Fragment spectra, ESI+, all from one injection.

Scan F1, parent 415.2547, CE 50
strong (>30%): 70.0650 [C4H8N+] 72.0806 [C4H10N+]
medium (5-30%): 74.0600 [C3H8NO+] 169.1335 [C9H17N2O+] 171.1127 [C8H15N2O2+] 197.1284 [C10H17N2O2+] 199.1075 [C9H15N2O3+]
weak (<5%): 55.0541 56.0494 127.0863 153.1020 155.0809 217.1544 298.1749 314.2070 [C15H28N3O4+ (C4H7NO2 lost)]
What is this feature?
Ion C19H35N4O6+, likely [M+H]+ of C19H34N4O6; structure open. Likely class: Polypeptides. Confidence 1.00. Retention time: 338 s.
Structure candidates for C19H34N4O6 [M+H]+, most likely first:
CC(C)C(NC(=O)C(NC(=O)C1CCCN1C(=O)C(N)C(C)O)C(C)C)C(=O)O (in silico): 0.21
something else: 0.79

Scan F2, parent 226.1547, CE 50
strong (>30%): 70.0650 [C4H8N+ (C7H12N2O2 lost)] 125.0708 [C6H9N2O+ (C5H11NO lost)] 209.1284 [C11H17N2O2+ (NH3 lost)]
medium (5-30%): 84.0806 [C5H10N+ (C6H10N2O2 lost)] 154.0735 [C7H10N2O2+•] 181.1334 [C10H17N2O+ (CH3NO lost)] 226.1548 [C11H20N3O2+ precursor]
weak (<5%): 98.0604 112.0758 153.0661
Which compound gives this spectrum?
Ion formula C11H20N3O2+; adduct and structure open. Likely class: Carboxylic acids and derivatives. Confidence 0.99. Retention time: 337 s.

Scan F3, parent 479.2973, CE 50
strong (>30%): 70.0651 [C4H8N+] 110.0711 [C5H8N3+] 178.1341 [C10H16N3+] 223.1558 [C11H19N4O+]
medium (5-30%): 95.0604 [C5H7N2+] 229.1555 251.1513 [C14H21NO3+•]
weak (<5%): 83.0601 197.7699
Best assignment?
Ion formula C23H39N6O5+; adduct and structure open. Likely class: Polypeptides. Confidence 1.00. Retention time: 338 s.

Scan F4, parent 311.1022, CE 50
strong (>30%): 267.1130 [C16H15N2O2+ (CO2 lost)]
medium (5-30%): 70.0651 [C4H8N+] 94.0648 [C6H8N+] 102.9165 110.0712 163.0358 221.1075 [C15H13N2+ (C2H2O4 lost)] 222.0914 [C15H12NO+ (C2H3NO3 lost)] 239.1190 239.8089 311.1034 [C17H15N2O4+ precursor]
What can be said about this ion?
Ion formula C17H15N2O4+; adduct and structure open. Confidence 0.99. Retention time: 337 s.

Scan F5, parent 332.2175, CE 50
strong (>30%): 58.0650 [C3H8N+] 86.0963 [C5H12N+] 91.0541 [C7H7+]
medium (5-30%): 72.0807 [C4H10N+] 74.0599 [C3H8NO+] 240.2689
weak (<5%): 69.0698 173.1287 187.1445 219.1344
Identity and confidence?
Ion C15H30N3O5+, likely [M+H]+ of C15H29N3O5; structure open. Confidence 0.98. Retention time: 337 s.
Structure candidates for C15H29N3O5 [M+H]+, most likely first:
Ile-Thr-Val, CCC(C)C(N)C(=O)NC(C(=O)NC(C(=O)O)C(C)C)C(C)O: 0.50
Leu-Thr-Val, CC(C)CC(N)C(=O)NC(C(=O)NC(C(=O)O)C(C)C)C(C)O: 0.08
something else: 0.42

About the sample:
Species: Escherichia coli
MS platform: Thermo Orbitrap Exploris 240
Time: 4 h
Treatment: untreated growth control
Strain: clinical isolate
Material: culture supernatant
Title: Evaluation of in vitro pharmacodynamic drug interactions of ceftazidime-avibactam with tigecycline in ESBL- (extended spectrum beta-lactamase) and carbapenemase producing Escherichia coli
